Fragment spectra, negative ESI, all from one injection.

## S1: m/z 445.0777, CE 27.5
over 50% at m/z 445.078 [C21H17O11- (precursor)].
15 to 50% at m/z 151.003 341.030 [C17H9O8- loss of C4H8O3].
up to 15% at m/z 178.998 323.019 295.025 107.013 297.040 [C16H9O6- loss of C5H8O5] 59.012 327.015 161.023 [C9H5O3-] 125.023 313.035 [C16H9O7- loss of C5H8O4] 61.987 169.014 [C7H5O5-] 401.088 [C20H17O9- loss of CO2] 163.039 [C9H7O3-] 65.002 175.039 [C10H7O3-] 83.012 227.035 [C13H7O4-] 203.034 [C11H7O4-] 71.012 189.018 89.023 369.062 [C19H13O8- loss of C2H4O3] 145.028 191.035 [C10H7O4-] 311.021 255.029 301.034 [C15H9O7- loss of C6H8O4] 63.023 101.023 269.045 [C15H9O5- loss of C6H8O6] 373.056 [C18H13O9- loss of C3H4O2] 241.049.
ID: Composition C21H17O11-; not identified further.

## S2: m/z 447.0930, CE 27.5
over 50% at m/z 255.030 447.093 [C21H19O11- (precursor)] 284.032 [C15H8O6-•] 227.034 [C13H7O4-].
15 to 50% at m/z 285.039 256.035.
up to 15% at m/z 182.975 228.038.
ID: C21H20O11, seen as [M-H]-. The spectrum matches Kaempferol-3-O-glucoside, O=c1c(OC2OC(CO)C(O)C(O)C2O)c(-c2ccc(O)cc2)oc2cc(O)cc(O)c12 (MSI level 2). No standard was run, so an isomer is possible.

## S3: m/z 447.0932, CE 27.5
over 50% at m/z 315.051 [C16H11O7- loss of C5H8O4] 165.018 [C8H5O4-].
15 to 50% at m/z 121.028 300.027 [C15H8O7-•].
up to 15% at m/z 447.097 [C21H19O11- (precursor)] 59.012 96.959 316.055 193.014 [C9H5O5-] 65.002 271.024 97.028 71.013 429.250.
ID: Likely formula C21H20O11 ([M-H]-, ion C21H19O11-). Likely class: Flavonoids.

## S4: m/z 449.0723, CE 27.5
over 50% at m/z 316.022 [C15H8O8-•] 449.072 [C20H17O12- (precursor)].
15 to 50% at m/z 271.025 287.020.
up to 15% at m/z 317.028 259.025 [C13H7O6- loss of C7H10O6] 214.026 270.017 59.013 151.003 242.021 178.998 125.024 243.029 [C13H7O5-] 169.013 272.028.
ID: C20H18O12, seen as [M-H]-. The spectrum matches Myricetin-3-O-xyloside, O=c1c(OC2OCC(O)C(O)C2O)c(-c2cc(O)c(O)c(O)c2)oc2cc(O)cc(O)c12 (MSI level 2). No standard was run, so an isomer is possible.

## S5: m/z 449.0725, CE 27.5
over 50% at m/z 316.022 [C15H8O8-•] 449.072 [C20H17O12- (precursor)].
15 to 50% at m/z 271.025 317.029 287.020.
up to 15% at m/z 169.014 259.024 [C13H7O6- loss of C7H10O6] 178.998 270.017 151.003 214.026 59.012 125.024 242.022 243.029 288.026.
ID: [M-H]-, C20H18O12, O=c1c(OC2OCC(O)C(O)C2O)c(-c2cc(O)c(O)c(O)c2)oc2cc(O)cc(O)c12, Myricetin-3-O-xyloside [level 2] Isomers are not excluded.

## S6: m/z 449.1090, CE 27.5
over 50% at m/z 449.110 [C21H21O11- (precursor)].
15 to 50% at m/z 431.098 [C21H19O10- loss of H2O] 59.013 301.035 [C15H9O7- loss of C6H12O4].
up to 15% at m/z 264.027 [C12H8O7-•] 243.030 [C13H7O5-] 275.020 [C13H7O7- loss of C8H14O4] 399.073 [C20H15O9- loss of CH6O2] 161.024 [C9H5O3-] 317.030 [C15H9O8- loss of C6H12O3] 71.013 295.061 [C17H11O5- loss of C4H10O6] 339.051 [C18H11O7- loss of C3H10O4] 101.023 217.014 123.044 [C7H7O2-] 61.987 287.223 205.014 265.035 [C12H9O7- loss of C9H12O4] 261.004 151.003 193.013 [C9H5O5-] 213.149 69.033 242.994 189.018 261.039 311.058 121.028 242.022 371.076 199.039 [C12H7O3-] 417.084 [C20H17O10- loss of CH4O] 137.024 [C7H5O3-] 188.011.
ID: Composition C21H21O11-; not identified further.

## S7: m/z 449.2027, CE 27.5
over 50% at m/z 287.150 [C14H23O6- loss of C6H10O5] 59.012.
15 to 50% at m/z 227.128 [C12H19O4-].
up to 15% at m/z 269.139 [C14H21O5- loss of C6H12O6] 288.153 225.149 [C13H21O3-] 209.118 [C12H17O3-] 449.202 [C20H33O11- (precursor)].
ID: Likely formula C20H34O11 ([M-H]-, ion C20H33O11-).

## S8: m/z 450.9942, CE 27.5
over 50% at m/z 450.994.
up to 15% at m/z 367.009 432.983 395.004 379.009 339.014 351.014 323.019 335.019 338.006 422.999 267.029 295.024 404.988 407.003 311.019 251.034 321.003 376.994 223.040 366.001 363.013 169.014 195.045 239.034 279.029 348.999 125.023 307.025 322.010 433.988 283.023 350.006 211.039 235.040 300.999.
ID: Composition C21H7O12-; not identified further.

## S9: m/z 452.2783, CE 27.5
over 50% at m/z 255.233 [C16H31O2- loss of C5H12NO5P].
15 to 50% at m/z 452.278 [C21H43NO7P- (precursor)] 78.958.
up to 15% at m/z 256.236 196.037 [C5H11NO5P-] 140.011 [C2H7NO4P-].
ID: lysophosphatidylethanolamine; LPE 16:0; C21H44NO7P; [M-H]-.

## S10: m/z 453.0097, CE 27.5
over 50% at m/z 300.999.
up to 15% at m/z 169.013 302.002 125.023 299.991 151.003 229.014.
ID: Likely formula C21H10O12 ([M-H]-, ion C21H9O12-).
Ranked candidates for C21H10O12 [M-H]-: O=C(Oc1c(O)cc2c(=O)oc3c(O)c(O)cc4c(=O)oc1c2c34)c1cc(O)c(O)c(O)c1 (0.30); O=C(Oc1cc2c(=O)oc3c(O)c(O)cc4c(=O)oc(c1O)c2c34)c1cc(O)c(O)c(O)c1 (0.24); none of these (0.46)

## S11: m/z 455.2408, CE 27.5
over 50% at m/z 227.201 [C14H27O2-].
15 to 50% at m/z 455.241 [C20H40O9P- (precursor)].
up to 15% at m/z 152.995 78.958 228.204 162.838.
ID: lysophosphatidylglycerol; LPG 14:0; C20H41O9P; [M-H]-.

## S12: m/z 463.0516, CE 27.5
over 50% at m/z 249.040 [C12H9O6-] 275.020 [C13H7O7- loss of C7H8O6].
15 to 50% at m/z 300.999 231.029 [C12H7O5-] 463.051 [C20H15O13- (precursor)] 203.034 [C11H7O4-].
up to 15% at m/z 257.009 229.013 123.008 276.022 125.023 175.038 258.016 159.045 [C10H7O2-] 85.028 201.018 250.044 145.028 302.003 177.019 247.024 213.018.
ID: Likely formula C20H16O13 ([M-H]-, ion C20H15O13-). Likely class: Tannins.

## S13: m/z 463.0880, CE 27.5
over 50% at m/z 463.088 [C21H19O12- (precursor)] 317.030 [C15H9O8- loss of C6H10O4] 316.022 [C15H8O8-•].
15 to 50% at m/z 271.025 299.020.
up to 15% at m/z 151.003 178.998 287.020 243.030 [C13H7O5-] 273.040 109.028 288.026 139.003 255.030 110.000 272.031 227.034 [C13H7O4-] 165.990 152.011 318.034 199.039 111.008 242.021 300.023 231.030 163.003 123.007 215.034 107.012 259.023 124.016 153.019 187.039 270.017 203.033 125.023.
ID: C21H20O12, [M-H]-: Myricitrin or an isomer (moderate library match). CC1OC(Oc2c(-c3cc(O)c(O)c(O)c3)oc3cc(O)cc(O)c3c2=O)C(O)C(O)C1O. Belongs to Flavonoids.

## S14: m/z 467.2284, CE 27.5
over 50% at m/z 174.016 [C6H6O6-•].
15 to 50% at m/z 293.213 [C18H29O3- loss of C6H6O6].
up to 15% at m/z 142.997 169.014 [C7H5O5-] 300.998 305.211 [C19H29O3- loss of C5H6O6] 72.992 135.029 [C4H7O5-] 349.202 [C20H29O5- loss of C4H6O4] 112.987 125.023 173.009 [C6H5O6-] 175.024 302.002 59.012 71.013 123.007 156.006 99.008 166.998 75.007 115.002 111.007 407.208 345.207 95.013.
ID: Likely formula C24H36O9 ([M-H]-, ion C24H35O9-).

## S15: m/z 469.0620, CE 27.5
over 50% at m/z 307.009 [C13H7O9- loss of C6H10O5] 219.029 [C11H7O5-] 235.024 [C11H7O6-].
15 to 50% at m/z 263.019 [C12H7O7-] 281.030 [C12H9O8- loss of C7H8O6] 207.029 [C10H7O5-].
up to 15% at m/z 192.005 175.039 325.020 [C13H9O10- loss of C6H8O4] 191.035 [C10H7O4-] 206.022 245.008 308.013 165.040 [C5H9O6-] 147.044 [C9H7O2-] 163.039 119.049 [C8H7O-] 169.013 [C7H5O5-] 189.018 205.014 125.023 145.029 [C9H5O2-] 173.024 261.003 193.013 217.013 135.044 [C8H7O2-] 220.032 201.018 317.052.
ID: Likely formula C19H18O14 ([M-H]-, ion C19H17O14-).

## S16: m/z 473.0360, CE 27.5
over 50% at m/z 347.004 303.014.
15 to 50% at m/z 205.013 473.036 [C21H13O13- (precursor)] 216.006 204.006 177.019 [C9H5O4-] 232.001.
up to 15% at m/z 214.998 270.988 242.993 348.008 160.016 59.013 319.010 148.016 217.014 161.023 259.996 176.010 244.000 187.003 189.019 304.018 188.011 275.020 [C13H7O7- loss of C8H6O6] 132.021 258.988 143.013 149.023 159.008 230.994 233.008 245.008 202.998 173.024.
ID: Likely formula C21H14O13 ([M-H]-, ion C21H13O13-).

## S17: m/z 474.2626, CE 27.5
over 50% at m/z 277.217 [C18H29O2- loss of C5H12NO5P].
15 to 50% at m/z 474.262 [C23H41NO7P- (precursor)] 78.958.
up to 15% at m/z 196.037 [C5H11NO5P-] 278.221 140.011 214.048.
ID: [M-H]- of LPE 18:3, C23H42NO7P (rule-based lipid annotation). Double-bond position and branching are not determined.

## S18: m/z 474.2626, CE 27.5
over 50% at m/z 277.217 [C18H29O2- loss of C5H12NO5P].
up to 15% at m/z 278.221 78.958 474.262 [C23H41NO7P- (precursor)] 214.048 140.011.
ID: lysophosphatidylethanolamine; LPE 18:3; C23H42NO7P; [M-H]-.
